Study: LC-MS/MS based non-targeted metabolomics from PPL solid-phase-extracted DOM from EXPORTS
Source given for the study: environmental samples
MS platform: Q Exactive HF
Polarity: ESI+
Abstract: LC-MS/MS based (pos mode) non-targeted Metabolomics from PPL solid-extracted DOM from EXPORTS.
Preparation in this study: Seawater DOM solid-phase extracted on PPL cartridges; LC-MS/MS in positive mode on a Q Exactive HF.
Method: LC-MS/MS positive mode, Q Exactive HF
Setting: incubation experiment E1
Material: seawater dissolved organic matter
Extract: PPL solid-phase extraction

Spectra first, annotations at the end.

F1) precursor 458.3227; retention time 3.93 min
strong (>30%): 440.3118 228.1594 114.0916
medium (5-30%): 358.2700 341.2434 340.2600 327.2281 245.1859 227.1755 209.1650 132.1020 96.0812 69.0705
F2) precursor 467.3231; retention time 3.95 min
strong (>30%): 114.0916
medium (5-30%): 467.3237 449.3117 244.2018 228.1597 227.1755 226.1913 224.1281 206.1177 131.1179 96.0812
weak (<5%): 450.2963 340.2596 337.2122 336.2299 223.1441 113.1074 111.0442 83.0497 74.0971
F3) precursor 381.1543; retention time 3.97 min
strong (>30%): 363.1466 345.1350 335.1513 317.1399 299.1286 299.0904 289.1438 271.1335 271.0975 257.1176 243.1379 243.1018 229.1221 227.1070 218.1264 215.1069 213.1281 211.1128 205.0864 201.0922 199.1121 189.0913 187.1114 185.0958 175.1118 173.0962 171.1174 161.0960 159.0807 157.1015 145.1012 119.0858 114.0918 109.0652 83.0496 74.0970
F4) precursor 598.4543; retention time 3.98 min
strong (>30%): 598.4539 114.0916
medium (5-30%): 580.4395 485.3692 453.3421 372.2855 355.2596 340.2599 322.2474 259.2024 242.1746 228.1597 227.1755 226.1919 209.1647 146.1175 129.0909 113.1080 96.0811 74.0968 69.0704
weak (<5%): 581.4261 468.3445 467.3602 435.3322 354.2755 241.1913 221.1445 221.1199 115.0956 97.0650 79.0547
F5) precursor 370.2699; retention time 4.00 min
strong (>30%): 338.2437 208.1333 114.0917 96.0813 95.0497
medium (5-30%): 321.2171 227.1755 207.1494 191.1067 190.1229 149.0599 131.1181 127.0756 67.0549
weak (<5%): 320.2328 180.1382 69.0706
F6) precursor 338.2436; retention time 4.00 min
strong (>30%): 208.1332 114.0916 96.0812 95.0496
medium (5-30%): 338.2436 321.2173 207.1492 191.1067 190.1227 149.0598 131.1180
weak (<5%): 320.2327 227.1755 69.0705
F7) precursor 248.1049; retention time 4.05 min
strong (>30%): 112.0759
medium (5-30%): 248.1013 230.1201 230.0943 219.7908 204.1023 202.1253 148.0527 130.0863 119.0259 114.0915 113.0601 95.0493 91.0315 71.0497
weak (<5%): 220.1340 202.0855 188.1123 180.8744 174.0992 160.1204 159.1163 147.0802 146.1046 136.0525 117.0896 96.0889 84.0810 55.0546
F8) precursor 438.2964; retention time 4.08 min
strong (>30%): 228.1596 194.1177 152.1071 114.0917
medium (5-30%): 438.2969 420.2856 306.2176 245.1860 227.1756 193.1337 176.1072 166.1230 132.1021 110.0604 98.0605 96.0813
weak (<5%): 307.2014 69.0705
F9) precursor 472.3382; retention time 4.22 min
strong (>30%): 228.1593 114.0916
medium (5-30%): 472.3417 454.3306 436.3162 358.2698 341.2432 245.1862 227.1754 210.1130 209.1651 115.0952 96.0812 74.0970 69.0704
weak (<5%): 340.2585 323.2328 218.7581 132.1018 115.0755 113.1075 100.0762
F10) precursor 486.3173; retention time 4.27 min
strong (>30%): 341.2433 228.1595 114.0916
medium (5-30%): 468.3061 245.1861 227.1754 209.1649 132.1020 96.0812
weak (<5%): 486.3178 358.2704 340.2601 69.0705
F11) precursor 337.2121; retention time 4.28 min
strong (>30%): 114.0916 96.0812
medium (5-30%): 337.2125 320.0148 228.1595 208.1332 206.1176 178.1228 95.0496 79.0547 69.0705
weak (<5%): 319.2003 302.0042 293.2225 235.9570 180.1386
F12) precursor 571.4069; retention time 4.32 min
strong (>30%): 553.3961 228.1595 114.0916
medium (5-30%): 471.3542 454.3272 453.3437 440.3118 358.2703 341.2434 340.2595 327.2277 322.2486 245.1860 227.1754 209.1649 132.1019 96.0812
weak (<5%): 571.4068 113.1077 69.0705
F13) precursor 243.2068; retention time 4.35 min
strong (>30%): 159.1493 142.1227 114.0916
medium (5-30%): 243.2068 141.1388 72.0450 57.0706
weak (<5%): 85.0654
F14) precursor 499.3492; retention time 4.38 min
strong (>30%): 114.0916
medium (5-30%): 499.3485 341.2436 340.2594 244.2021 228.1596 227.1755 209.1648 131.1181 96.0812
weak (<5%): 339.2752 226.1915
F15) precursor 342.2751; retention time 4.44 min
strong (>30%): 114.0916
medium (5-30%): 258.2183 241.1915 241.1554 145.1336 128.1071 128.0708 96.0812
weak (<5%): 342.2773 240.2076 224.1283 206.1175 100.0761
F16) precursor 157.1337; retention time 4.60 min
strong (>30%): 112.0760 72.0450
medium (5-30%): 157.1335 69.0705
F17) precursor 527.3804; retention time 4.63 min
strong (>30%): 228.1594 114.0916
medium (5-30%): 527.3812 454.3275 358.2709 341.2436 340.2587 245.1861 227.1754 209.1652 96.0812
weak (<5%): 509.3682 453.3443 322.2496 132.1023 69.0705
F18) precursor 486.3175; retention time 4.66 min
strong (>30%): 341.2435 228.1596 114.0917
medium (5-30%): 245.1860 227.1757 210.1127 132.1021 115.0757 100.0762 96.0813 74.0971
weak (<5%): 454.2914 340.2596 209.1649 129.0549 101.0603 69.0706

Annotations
F1 (458.3227): C23H44N3O6+; most likely C23H43N3O6 as [M+H]+. No structure assigned. Confidence 0.99.
Ranked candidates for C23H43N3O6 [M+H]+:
28% CC(C)(C)OC(=O)NCCCCCC(=O)NCCCCCC(=O)NCCCCCC(=O)O
72% not listed
F2 (467.3231): The ion is C24H43N4O5+.
F3 (381.1543): C19H25O8+; most likely C19H24O8 as [M+H]+. No structure assigned. Confidence 0.92.
F4 (598.4543): C31H60N5O6+; most likely C31H59N5O6 as [M+H]+. No structure assigned.
Ranked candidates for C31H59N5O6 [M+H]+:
18% COC(=O)CCCCCNC(=O)CCCCCNC(=O)CCCCCNC(=O)CCCCCNC(=O)CCCCCN (in silico)
82% not listed
F5 (370.2699): C19H36N3O4+; most likely C19H35N3O4 as [M+H]+. No structure assigned. Confidence 0.93.
F6 (338.2436): The ion is C18H32N3O3+.
F7 (248.1049): The ion is C12H19KNO2+. Another ion of the same compound would help confirm this.
F8 (438.2964): The ion is C23H40N3O5+. Confidence 0.97.
F9 (472.3382): C24H46N3O6+; most likely C24H45N3O6 as [M+H]+. No structure assigned.
F10 (486.3173): The ion is C24H44N3O7+. Likely class: Carboxylic acids and derivatives. Possibly formed in the source.
F11 (337.2121): The ion is C18H29N2O4+. Possibly formed in the source. Confidence 0.95.
F12 (571.4069): C29H55N4O7+; most likely C29H54N4O7 as [M+H]+. No structure assigned.
Ranked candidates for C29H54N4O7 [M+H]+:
43% CC(C)(C)OC(=O)NCCCCCC(=O)NCCCCCC(=O)NCCCCCC(=O)NCCCCCC(=O)O
57% not listed
F13 (243.2068): The ion is C13H27N2O2+. Likely class: Fatty Acyls. Confidence 1.00.
F14 (499.3492): C25H47N4O6+; most likely C25H46N4O6 as [M+H]+. No structure assigned. Likely class: Fatty Acyls.
Ranked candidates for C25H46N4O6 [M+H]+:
14% COC(=O)CCCCC(=O)NCCCCCC(=O)NCCCCCC(=O)NCCCCCC(N)=O (in silico)
86% not listed
F15 (342.2751): C18H36N3O3+; most likely C18H35N3O3 as [M+H]+. No structure assigned. Confidence 0.96.
F16 (157.1337): C8H17N2O+; most likely C8H16N2O as [M+H]+. No structure assigned.
Ranked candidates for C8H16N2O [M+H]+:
43% N,N-dimethylpiperidine-1-carboxamide, CN(C)C(=O)N1CCCCC1
57% not listed
F17 (527.3804): C27H51N4O6+; most likely C27H50N4O6 as [M+H]+. No structure assigned.
Ranked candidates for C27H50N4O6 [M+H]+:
22% CCC(=O)NCCCCCC(=O)NCCCCCC(=O)NCCCCCC(=O)NCCCCCC(=O)O (in silico)
78% not listed
F18 (486.3175): The ion is C24H44N3O7+. Possibly formed in the source.
